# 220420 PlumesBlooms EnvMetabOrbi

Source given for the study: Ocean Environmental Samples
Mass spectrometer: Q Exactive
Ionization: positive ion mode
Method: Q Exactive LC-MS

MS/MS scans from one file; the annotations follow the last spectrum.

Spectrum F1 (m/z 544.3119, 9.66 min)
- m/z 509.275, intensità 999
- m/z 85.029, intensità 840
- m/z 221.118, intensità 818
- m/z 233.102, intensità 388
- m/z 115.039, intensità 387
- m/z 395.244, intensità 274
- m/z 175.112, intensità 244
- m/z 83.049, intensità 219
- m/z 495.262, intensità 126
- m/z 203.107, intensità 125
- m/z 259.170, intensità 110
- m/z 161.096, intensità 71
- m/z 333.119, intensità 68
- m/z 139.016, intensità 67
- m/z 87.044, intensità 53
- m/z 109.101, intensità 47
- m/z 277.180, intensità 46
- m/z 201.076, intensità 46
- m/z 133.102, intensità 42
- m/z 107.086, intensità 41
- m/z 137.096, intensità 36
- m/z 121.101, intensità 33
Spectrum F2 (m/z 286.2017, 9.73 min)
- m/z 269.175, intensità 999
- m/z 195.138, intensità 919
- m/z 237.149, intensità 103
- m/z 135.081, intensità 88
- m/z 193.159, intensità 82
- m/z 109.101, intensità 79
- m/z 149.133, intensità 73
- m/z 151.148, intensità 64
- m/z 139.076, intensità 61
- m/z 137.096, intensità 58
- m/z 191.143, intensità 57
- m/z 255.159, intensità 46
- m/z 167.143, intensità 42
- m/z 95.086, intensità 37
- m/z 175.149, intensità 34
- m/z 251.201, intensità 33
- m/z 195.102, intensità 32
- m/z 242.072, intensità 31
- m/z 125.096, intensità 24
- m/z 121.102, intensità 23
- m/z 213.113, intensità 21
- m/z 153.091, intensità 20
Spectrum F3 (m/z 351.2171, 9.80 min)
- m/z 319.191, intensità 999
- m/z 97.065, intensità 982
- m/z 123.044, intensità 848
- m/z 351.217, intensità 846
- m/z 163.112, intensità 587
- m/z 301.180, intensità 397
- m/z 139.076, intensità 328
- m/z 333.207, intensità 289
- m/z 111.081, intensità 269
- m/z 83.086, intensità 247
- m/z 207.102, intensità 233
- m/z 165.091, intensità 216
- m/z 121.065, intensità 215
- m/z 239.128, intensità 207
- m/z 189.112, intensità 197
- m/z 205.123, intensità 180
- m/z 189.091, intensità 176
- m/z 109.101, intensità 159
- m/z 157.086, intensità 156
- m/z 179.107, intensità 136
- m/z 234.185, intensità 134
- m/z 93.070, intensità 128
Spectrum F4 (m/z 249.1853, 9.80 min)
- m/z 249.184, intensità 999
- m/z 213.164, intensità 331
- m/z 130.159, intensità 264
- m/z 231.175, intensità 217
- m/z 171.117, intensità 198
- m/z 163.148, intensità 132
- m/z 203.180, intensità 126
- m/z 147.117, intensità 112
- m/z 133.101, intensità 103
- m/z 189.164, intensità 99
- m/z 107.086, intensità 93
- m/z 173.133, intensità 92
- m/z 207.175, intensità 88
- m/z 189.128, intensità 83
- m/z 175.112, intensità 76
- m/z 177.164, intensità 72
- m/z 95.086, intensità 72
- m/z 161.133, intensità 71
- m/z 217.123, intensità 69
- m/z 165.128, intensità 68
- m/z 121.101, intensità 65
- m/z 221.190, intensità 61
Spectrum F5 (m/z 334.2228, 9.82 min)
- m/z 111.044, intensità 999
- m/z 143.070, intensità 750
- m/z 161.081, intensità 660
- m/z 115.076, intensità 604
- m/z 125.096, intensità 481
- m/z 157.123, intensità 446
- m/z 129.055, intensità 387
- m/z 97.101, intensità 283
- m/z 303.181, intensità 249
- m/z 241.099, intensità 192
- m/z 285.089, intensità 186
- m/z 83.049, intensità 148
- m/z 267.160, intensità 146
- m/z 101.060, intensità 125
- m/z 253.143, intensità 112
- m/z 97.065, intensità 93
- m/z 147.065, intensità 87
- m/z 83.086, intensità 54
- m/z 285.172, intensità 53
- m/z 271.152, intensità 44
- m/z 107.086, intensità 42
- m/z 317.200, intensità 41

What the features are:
F1 (544.3119): C27H46NO10+; most likely C27H42O10 as [M+NH4]+. No structure assigned.
Annotated peaks: 509.275: C27H41O9+ (H2O + NH3 lost); 395.244: C22H35O6+; 333.119: C14H21O9+; 277.180: C17H25O3+; 259.170: C17H23O2+; 233.102: C10H17O6+; 221.118: C13H17O3+; 203.107: C13H15O2+; 201.076: C9H13O5+; 175.112: C12H15O+; 161.096: C11H13O+; 133.102: C10H13+; 115.039: C5H7O3+; 109.101: C8H13+; 107.086: C8H11+; 87.044: C4H7O2+; 85.029: C4H5O2+; 83.049: C5H7O+
F2 (286.2017): The ion is C15H28NO4+.
Annotated peaks: 269.175: C15H25O4+ (NH3 lost); 255.159: C14H23O4+ (CH5N lost); 237.149: C14H21O3+ (CH7NO lost); 195.138: C12H19O2+ (C3H9NO2 lost); 193.159: C13H21O+ (C2H7NO3 lost); 191.143: C13H19O+ (C2H9NO3 lost); 167.143: C11H19O+; 151.148: C11H19+; 149.133: C11H17+; 139.076: C8H11O2+; 137.096: C9H13O+; 135.081: C9H11O+; 109.101: C8H13+
F3 (351.2171): The ion is C20H31O5+.
Annotated peaks: 351.217: C20H31O5+ (precursor); 333.207: C20H29O4+ (H2O lost); 319.191: C19H27O4+ (CH4O lost); 301.180: C19H25O3+ (CH6O2 lost); 239.128: C13H19O4+; 207.102: C12H15O3+; 205.123: C13H17O2+; 189.112: C9H17O4+; 189.091: C12H13O2+; 179.107: C11H15O2+; 165.091: C10H13O2+; 163.112: C11H15O+; 157.086: C8H13O3+; 139.076: C8H11O2+; 123.044: C7H7O2+; 121.065: C8H9O+; 111.081: C7H11O+; 109.101: C8H13+; 97.065: C6H9O+; 93.070: C7H9+; 83.086: C6H11+
F4 (249.1853): The ion is C16H25O2+.
Annotated peaks: 249.184: C16H25O2+ (precursor); 231.175: C16H23O+ (H2O lost); 221.190: C15H25O+ (CO lost); 213.164: C16H21+ (2 H2O lost); 207.175: C14H23O+ (C2H2O lost); 203.180: C15H23+ (CH2O2 lost); 189.164: C14H21+ (C2H4O2 lost); 189.128: C13H17O+ (C3H8O lost); 177.164: C13H21+ (C3H4O2 lost); 175.112: C12H15O+ (C4H10O lost); 173.133: C13H17+ (C3H8O2 lost); 171.117: C13H15+ (C3H10O2 lost); 165.128: C11H17O+ (C5H8O lost); 163.148: C12H19+ (C4H6O2 lost); 161.133: C12H17+ (C4H8O2 lost); 147.117: C11H15+; 133.101: C10H13+; 121.101: C9H13+; 107.086: C8H11+; 95.086: C7H11+
F5 (334.2228): C16H32NO6+; most likely C16H28O6 as [M+NH4]+. No structure assigned. Likely class: Fatty Acyls.
Annotated peaks: 303.181: C15H27O6+ (CH5N lost); 267.160: C15H23O4+ (CH9NO2 lost); 253.143: C14H21O4+ (C2H11NO2 lost); 161.081: C7H13O4+; 157.123: C9H17O2+; 147.065: C6H11O4+; 143.070: C7H11O3+; 129.055: C6H9O3+; 125.096: C8H13O+; 115.076: C6H11O2+; 111.044: C6H7O2+; 107.086: C8H11+; 101.060: C5H9O2+; 97.101: C7H13+; 97.065: C6H9O+; 83.086: C6H11+; 83.049: C5H7O+
